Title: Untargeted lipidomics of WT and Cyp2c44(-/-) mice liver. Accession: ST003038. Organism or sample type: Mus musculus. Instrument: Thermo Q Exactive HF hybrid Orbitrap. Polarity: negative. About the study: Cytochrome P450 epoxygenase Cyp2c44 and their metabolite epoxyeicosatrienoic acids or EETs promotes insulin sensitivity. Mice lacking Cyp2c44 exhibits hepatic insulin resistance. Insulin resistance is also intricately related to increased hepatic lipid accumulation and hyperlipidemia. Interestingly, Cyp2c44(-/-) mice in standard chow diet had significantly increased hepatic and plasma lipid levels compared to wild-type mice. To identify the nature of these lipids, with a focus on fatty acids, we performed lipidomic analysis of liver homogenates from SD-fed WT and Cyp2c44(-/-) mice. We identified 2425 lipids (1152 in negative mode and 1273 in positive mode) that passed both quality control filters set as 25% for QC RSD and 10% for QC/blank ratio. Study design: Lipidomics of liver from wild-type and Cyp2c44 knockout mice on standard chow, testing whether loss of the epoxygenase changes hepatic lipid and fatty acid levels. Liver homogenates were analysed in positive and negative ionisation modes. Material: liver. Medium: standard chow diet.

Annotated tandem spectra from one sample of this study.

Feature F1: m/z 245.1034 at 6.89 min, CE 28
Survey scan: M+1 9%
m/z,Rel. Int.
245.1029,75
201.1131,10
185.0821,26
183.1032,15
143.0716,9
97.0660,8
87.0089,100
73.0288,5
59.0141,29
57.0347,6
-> Composition C11H17O6-; not identified further. (p = 1.00).
Assigned peaks: 245.1029 C11H17O6- (precursor); 201.1131 C10H17O4- loss of CO2; 185.0821 C9H13O4- loss of C2H4O2; 183.1032 C10H15O3- loss of CH2O3; 143.0716 C7H11O3-; 97.0660 C6H9O-; 87.0089 C3H3O3-; 73.0288 C3H5O2-; 59.0141 C2H3O2-; 57.0347 C3H5O-

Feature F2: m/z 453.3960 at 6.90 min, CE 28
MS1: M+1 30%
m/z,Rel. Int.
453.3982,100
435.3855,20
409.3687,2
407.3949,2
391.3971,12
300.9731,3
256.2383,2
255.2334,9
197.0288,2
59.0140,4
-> C28H53O4-; most likely C28H54O4 as [M-H]-. No structure assigned. (p = 0.99).
Assigned peaks: 453.3982 C28H53O4- (precursor); 435.3855 C28H51O3- loss of H2O; 409.3687 C26H49O3- loss of C2H4O; 255.2334 C16H31O2-; 59.0140 C2H3O2-

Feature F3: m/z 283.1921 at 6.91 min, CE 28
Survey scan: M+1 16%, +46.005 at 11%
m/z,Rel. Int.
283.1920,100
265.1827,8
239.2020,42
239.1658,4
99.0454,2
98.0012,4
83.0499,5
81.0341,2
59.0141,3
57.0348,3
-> C16H27O4-; most likely C16H28O4 as [M-H]-. No structure assigned. (p = 0.89).
Assigned peaks: 283.1920 C16H27O4- (precursor); 239.2020 C15H27O2- loss of CO2; 239.1658 C14H23O3- loss of C2H4O; 99.0454 C5H7O2-; 83.0499 C5H7O-; 81.0341 C5H5O-; 59.0141 C2H3O2-; 57.0348 C3H5O-

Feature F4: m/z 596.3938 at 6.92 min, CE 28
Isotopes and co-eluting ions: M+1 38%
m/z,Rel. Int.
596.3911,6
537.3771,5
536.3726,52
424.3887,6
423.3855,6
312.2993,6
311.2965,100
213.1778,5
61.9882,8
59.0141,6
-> LPC 20:0, C28H58NO7P, [M+HCOO]-; lysophosphatidylcholine by its class-specific fragments.
Assigned peaks: 596.3911 C29H59NO9P- (precursor); 536.3726 C27H55NO7P- loss of C2H4O2; 423.3855 C27H51O3-; 311.2965 C20H39O2-; 59.0141 C2H3O2-

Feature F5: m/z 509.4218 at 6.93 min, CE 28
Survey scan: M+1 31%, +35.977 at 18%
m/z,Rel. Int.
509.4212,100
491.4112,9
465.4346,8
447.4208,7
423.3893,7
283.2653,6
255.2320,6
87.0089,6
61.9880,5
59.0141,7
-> Composition C31H57O5-; not identified further. (p = 0.98).
Assigned peaks: 509.4212 C31H57O5- (precursor); 491.4112 C31H55O4- loss of H2O; 447.4208 C30H55O2- loss of CH2O3; 283.2653 C18H35O2-; 87.0089 C3H3O3-; 59.0141 C2H3O2-

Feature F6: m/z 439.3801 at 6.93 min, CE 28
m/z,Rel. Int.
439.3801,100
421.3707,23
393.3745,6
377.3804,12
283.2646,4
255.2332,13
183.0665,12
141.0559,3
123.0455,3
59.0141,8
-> Composition C27H51O4-; not identified further. (p = 0.99).
Assigned peaks: 439.3801 C27H51O4- (precursor); 421.3707 C27H49O3- loss of H2O; 393.3745 C26H49O2- loss of CH2O2; 377.3804 C26H49O- loss of CH2O3; 283.2646 C18H35O2-; 255.2332 C16H31O2-; 141.0559 C7H9O3-; 123.0455 C7H7O2-; 59.0141 C2H3O2-

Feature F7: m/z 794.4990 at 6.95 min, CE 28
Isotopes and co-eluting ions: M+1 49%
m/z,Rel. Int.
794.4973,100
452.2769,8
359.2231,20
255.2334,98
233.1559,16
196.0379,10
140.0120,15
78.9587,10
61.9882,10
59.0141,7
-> Composition C43H73NO10P-; not identified further. Likely class: Glycerophospholipids. (p = 0.97).
Assigned peaks: 794.4973 C43H73NO10P- (precursor); 359.2231 C22H31O4-; 255.2334 C16H31O2-; 233.1559 C15H21O2-; 196.0379 C5H11NO5P-; 140.0120 C2H7NO4P-; 78.9587 O3P-; 59.0141 C2H3O2-

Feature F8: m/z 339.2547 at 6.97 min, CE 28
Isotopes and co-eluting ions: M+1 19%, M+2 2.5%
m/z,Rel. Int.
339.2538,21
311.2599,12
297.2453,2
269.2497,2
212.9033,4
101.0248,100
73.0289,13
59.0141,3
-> C20H35O4-; most likely C20H36O4 as [M-H]-. No structure assigned. (p = 0.90).
Assigned peaks: 339.2538 C20H35O4- (precursor); 311.2599 C19H35O3- loss of CO; 101.0248 C4H5O3-; 73.0289 C3H5O2-

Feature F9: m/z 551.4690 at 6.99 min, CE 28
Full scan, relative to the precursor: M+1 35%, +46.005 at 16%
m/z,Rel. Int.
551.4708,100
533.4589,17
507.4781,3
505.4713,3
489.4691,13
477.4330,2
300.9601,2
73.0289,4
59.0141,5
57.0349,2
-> Composition C34H63O5-; not identified further. (p = 0.99).
Assigned peaks: 551.4708 C34H63O5- (precursor); 533.4589 C34H61O4- loss of H2O; 507.4781 C33H63O3- loss of CO2; 489.4691 C33H61O2- loss of CH2O3; 477.4330 C31H57O3- loss of C3H6O2; 73.0289 C3H5O2-; 59.0141 C2H3O2-; 57.0349 C3H5O-

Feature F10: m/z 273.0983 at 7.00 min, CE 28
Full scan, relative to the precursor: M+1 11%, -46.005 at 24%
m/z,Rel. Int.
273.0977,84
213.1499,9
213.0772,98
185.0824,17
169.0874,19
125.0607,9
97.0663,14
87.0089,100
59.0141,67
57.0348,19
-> Composition C12H17O7-; not identified further. (p = 0.99).
Assigned peaks: 273.0977 C12H17O7- (precursor); 213.0772 C10H13O5- loss of C2H4O2; 185.0824 C9H13O4- loss of C3H4O3; 169.0874 C9H13O3-; 125.0607 C7H9O2-; 97.0663 C6H9O-; 87.0089 C3H3O3-; 59.0141 C2H3O2-; 57.0348 C3H5O-

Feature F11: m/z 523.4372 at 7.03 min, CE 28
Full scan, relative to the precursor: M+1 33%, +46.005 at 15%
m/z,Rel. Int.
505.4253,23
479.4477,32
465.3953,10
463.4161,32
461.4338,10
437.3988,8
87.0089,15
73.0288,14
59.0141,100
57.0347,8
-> Composition C32H59O5-; not identified further. (p = 0.99).
Assigned peaks: 505.4253 C32H57O4- loss of H2O; 479.4477 C31H59O3- loss of CO2; 465.3953 C29H53O4- loss of C3H6O; 463.4161 C30H55O3- loss of C2H4O2; 87.0089 C3H3O3-; 73.0288 C3H5O2-; 59.0141 C2H3O2-; 57.0347 C3H5O-

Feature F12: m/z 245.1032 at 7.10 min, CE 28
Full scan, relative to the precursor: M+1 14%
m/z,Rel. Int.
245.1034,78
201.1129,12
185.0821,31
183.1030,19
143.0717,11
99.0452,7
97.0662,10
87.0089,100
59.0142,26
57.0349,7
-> Composition C11H17O6-; not identified further. (p = 1.00).
Assigned peaks: 245.1034 C11H17O6- (precursor); 201.1129 C10H17O4- loss of CO2; 185.0821 C9H13O4- loss of C2H4O2; 183.1030 C10H15O3- loss of CH2O3; 143.0717 C7H11O3-; 99.0452 C5H7O2-; 97.0662 C6H9O-; 87.0089 C3H3O3-; 59.0142 C2H3O2-; 57.0349 C3H5O-

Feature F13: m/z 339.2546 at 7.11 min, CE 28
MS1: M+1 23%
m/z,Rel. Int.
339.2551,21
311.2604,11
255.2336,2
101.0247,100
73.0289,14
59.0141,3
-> Composition C20H35O4-; not identified further. (p = 0.97).
Assigned peaks: 339.2551 C20H35O4- (precursor); 311.2604 C19H35O3- loss of CO; 101.0247 C4H5O3-; 73.0289 C3H5O2-

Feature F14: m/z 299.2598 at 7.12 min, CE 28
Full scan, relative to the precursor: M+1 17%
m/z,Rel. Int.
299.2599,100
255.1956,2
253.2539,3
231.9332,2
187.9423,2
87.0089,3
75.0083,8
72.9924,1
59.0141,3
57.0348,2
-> Composition C18H35O3-; not identified further. (p = 0.99).
Assigned peaks: 299.2599 C18H35O3- (precursor); 253.2539 C17H33O- loss of CH2O2; 87.0089 C3H3O3-; 75.0083 C2H3O3-; 72.9924 C2HO3-; 59.0141 C2H3O2-; 57.0348 C3H5O-

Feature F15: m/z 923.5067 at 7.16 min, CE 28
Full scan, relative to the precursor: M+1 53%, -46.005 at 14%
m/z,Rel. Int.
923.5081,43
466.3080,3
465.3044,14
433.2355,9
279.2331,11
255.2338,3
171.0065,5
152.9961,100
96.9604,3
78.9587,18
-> Composition C45H81O15P2-; not identified further. Likely class: Glycerophospholipids. (p = 1.00).
Assigned peaks: 923.5081 C45H81O15P2- (precursor); 433.2355 C21H38O7P-; 279.2331 C18H31O2-; 171.0065 C3H8O6P-; 152.9961 C3H6O5P-; 78.9587 O3P-

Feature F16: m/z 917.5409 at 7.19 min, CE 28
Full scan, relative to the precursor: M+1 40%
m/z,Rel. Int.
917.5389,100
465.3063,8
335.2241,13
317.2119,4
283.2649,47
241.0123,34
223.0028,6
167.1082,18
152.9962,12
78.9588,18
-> C47H82O15P-; most likely C47H83O15P as [M-H]-. No structure assigned. Likely class: Glycerophospholipids. (p = 0.95).
Assigned peaks: 917.5389 C47H82O15P- (precursor); 465.3063 C23H45O9-; 335.2241 C20H31O4-; 317.2119 C20H29O3-; 283.2649 C18H35O2-; 241.0123 C6H10O8P-; 167.1082 C10H15O2-; 152.9962 C3H6O5P-; 78.9588 O3P-

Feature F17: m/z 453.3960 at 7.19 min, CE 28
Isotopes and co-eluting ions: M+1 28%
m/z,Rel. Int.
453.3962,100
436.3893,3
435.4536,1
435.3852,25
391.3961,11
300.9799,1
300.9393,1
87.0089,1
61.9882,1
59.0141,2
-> C28H53O4-; most likely C28H54O4 as [M-H]-. No structure assigned. (p = 0.96).
Assigned peaks: 453.3962 C28H53O4- (precursor); 435.3852 C28H51O3- loss of H2O; 391.3961 C27H51O- loss of CH2O3; 87.0089 C3H3O3-; 59.0141 C2H3O2-

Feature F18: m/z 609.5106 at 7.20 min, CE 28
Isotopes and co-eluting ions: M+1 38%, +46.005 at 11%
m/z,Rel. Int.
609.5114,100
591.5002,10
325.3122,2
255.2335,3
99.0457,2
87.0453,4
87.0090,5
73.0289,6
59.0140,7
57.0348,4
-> Composition C37H69O6-; not identified further. (p = 0.95).
Assigned peaks: 609.5114 C37H69O6- (precursor); 591.5002 C37H67O5- loss of H2O; 325.3122 C21H41O2-; 255.2335 C16H31O2-; 99.0457 C5H7O2-; 87.0453 C4H7O2-; 87.0090 C3H3O3-; 73.0289 C3H5O2-; 59.0140 C2H3O2-; 57.0348 C3H5O-

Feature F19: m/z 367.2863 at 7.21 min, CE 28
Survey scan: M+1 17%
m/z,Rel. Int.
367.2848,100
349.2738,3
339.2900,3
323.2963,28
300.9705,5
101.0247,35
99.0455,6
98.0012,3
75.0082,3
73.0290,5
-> C22H39O4-; most likely C22H40O4 as [M-H]-. No structure assigned. (p = 0.98).
Assigned peaks: 367.2848 C22H39O4- (precursor); 339.2900 C21H39O3- loss of CO; 323.2963 C21H39O2- loss of CO2; 101.0247 C4H5O3-; 99.0455 C5H7O2-; 75.0082 C2H3O3-; 73.0290 C3H5O2-

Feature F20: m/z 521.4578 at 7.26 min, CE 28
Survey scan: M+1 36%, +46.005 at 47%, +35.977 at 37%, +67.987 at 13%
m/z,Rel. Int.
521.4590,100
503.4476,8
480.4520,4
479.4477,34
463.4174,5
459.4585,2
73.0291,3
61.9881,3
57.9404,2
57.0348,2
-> Composition C33H61O4-; not identified further. (p = 0.98).
Assigned peaks: 521.4590 C33H61O4- (precursor); 503.4476 C33H59O3- loss of H2O; 479.4477 C31H59O3- loss of C2H2O; 463.4174 C30H55O3- loss of C3H6O; 459.4585 C32H59O- loss of CH2O3; 73.0291 C3H5O2-; 57.0348 C3H5O-

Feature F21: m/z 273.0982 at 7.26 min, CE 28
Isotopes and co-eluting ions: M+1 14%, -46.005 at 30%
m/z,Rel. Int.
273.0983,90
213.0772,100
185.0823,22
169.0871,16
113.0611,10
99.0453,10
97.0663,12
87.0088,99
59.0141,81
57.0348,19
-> Composition C12H17O7-; not identified further. (p = 0.99).
Assigned peaks: 273.0983 C12H17O7- (precursor); 213.0772 C10H13O5- loss of C2H4O2; 185.0823 C9H13O4- loss of C3H4O3; 169.0871 C9H13O3-; 113.0611 C6H9O2-; 99.0453 C5H7O2-; 97.0663 C6H9O-; 87.0088 C3H3O3-; 59.0141 C2H3O2-; 57.0348 C3H5O-

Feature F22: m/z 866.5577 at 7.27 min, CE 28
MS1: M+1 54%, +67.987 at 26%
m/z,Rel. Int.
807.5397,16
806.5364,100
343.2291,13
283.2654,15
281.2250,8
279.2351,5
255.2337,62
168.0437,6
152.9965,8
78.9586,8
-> Composition C47H81NO11P-; not identified further. (p = 0.99).
Assigned peaks: 806.5364 C45H77NO9P- loss of C2H4O2; 343.2291 C22H31O3-; 283.2654 C18H35O2-; 281.2250 C14H34O3P-; 255.2337 C16H31O2-; 168.0437 C4H11NO4P-; 152.9965 C3H6O5P-; 78.9586 O3P-

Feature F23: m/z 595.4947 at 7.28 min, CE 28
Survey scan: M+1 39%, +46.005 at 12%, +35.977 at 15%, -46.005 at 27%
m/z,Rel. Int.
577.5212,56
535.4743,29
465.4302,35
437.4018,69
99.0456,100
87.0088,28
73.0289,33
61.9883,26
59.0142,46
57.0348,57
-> Best ion formula, uncertain: C36H67O6-. (p = 0.63).
Assigned peaks: 535.4743 C34H63O4- loss of C2H4O2; 465.4302 C30H57O3-; 437.4018 C28H53O3-; 99.0456 C5H7O2-; 87.0088 C3H3O3-; 73.0289 C3H5O2-; 59.0142 C2H3O2-; 57.0348 C3H5O-

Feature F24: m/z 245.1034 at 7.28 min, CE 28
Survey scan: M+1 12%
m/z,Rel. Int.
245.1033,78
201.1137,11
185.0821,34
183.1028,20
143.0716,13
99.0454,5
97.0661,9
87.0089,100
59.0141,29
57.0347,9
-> Composition C11H17O6-; not identified further. (p = 1.00).
Assigned peaks: 245.1033 C11H17O6- (precursor); 201.1137 C10H17O4- loss of CO2; 185.0821 C9H13O4- loss of C2H4O2; 183.1028 C10H15O3- loss of CH2O3; 143.0716 C7H11O3-; 99.0454 C5H7O2-; 97.0661 C6H9O-; 87.0089 C3H3O3-; 59.0141 C2H3O2-; 57.0347 C3H5O-

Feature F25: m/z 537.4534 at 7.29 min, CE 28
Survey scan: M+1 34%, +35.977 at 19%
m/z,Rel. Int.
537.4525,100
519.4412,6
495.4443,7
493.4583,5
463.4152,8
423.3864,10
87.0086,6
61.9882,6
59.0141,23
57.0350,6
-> Composition C33H61O5-; not identified further. (p = 0.93).
Assigned peaks: 537.4525 C33H61O5- (precursor); 519.4412 C33H59O4- loss of H2O; 495.4443 C31H59O4- loss of C2H2O; 463.4152 C30H55O3- loss of C3H6O2; 423.3864 C27H51O3-; 87.0086 C3H3O3-; 59.0141 C2H3O2-; 57.0350 C3H5O-

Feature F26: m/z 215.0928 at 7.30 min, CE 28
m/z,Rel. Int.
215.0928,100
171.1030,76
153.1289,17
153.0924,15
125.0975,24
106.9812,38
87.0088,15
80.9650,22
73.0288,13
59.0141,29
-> Composition C10H15O5-; not identified further. (p = 1.00).
Assigned peaks: 215.0928 C10H15O5- (precursor); 171.1030 C9H15O3- loss of CO2; 153.0924 C9H13O2- loss of CH2O3; 125.0975 C8H13O- loss of C2H2O4; 87.0088 C3H3O3-; 73.0288 C3H5O2-; 59.0141 C2H3O2-

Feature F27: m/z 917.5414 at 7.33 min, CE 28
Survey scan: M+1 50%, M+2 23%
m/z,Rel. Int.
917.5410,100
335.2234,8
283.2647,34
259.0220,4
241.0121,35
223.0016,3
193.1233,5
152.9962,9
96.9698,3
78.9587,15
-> C47H82O15P-; most likely C47H83O15P as [M-H]-. No structure assigned. Likely class: Glycerophospholipids. (p = 0.96).
Assigned peaks: 917.5410 C47H82O15P- (precursor); 335.2234 C20H31O4-; 283.2647 C18H35O2-; 259.0220 C6H12O9P-; 241.0121 C6H10O8P-; 223.0016 C6H8O7P-; 193.1233 C12H17O2-; 152.9962 C3H6O5P-; 96.9698 H2O4P-; 78.9587 O3P-

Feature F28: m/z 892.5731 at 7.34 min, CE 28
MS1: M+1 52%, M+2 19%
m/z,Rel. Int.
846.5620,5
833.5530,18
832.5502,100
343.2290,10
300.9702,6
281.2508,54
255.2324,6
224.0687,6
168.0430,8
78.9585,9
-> [M+HCOO]- of PC 40:7;O, C48H82NO9P. (p = 0.96).
Assigned peaks: 832.5502 C47H79NO9P- loss of C2H4O2; 343.2290 C22H31O3-; 255.2324 C16H31O2-; 224.0687 C7H15NO5P-; 168.0430 C4H11NO4P-; 78.9585 O3P-

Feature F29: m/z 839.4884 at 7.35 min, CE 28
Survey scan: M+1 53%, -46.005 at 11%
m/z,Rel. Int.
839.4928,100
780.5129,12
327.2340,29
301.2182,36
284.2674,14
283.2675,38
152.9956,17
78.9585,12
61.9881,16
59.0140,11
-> [M-H]- of PG 20:5_22:6, C48H73O10P (rule-based lipid annotation).
Assigned peaks: 839.4928 C48H72O10P- (precursor); 327.2340 C22H31O2-; 301.2182 C20H29O2-; 152.9956 C3H6O5P-; 78.9585 O3P-; 59.0140 C2H3O2-

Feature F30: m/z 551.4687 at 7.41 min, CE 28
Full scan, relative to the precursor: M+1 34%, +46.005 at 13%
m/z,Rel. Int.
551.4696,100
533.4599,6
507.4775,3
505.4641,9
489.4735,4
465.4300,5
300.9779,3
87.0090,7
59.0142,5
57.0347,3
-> Composition C34H63O5-; not identified further. (p = 0.99).
Assigned peaks: 551.4696 C34H63O5- (precursor); 533.4599 C34H61O4- loss of H2O; 507.4775 C33H63O3- loss of CO2; 505.4641 C33H61O3- loss of CH2O2; 87.0090 C3H3O3-; 59.0142 C2H3O2-; 57.0347 C3H5O-
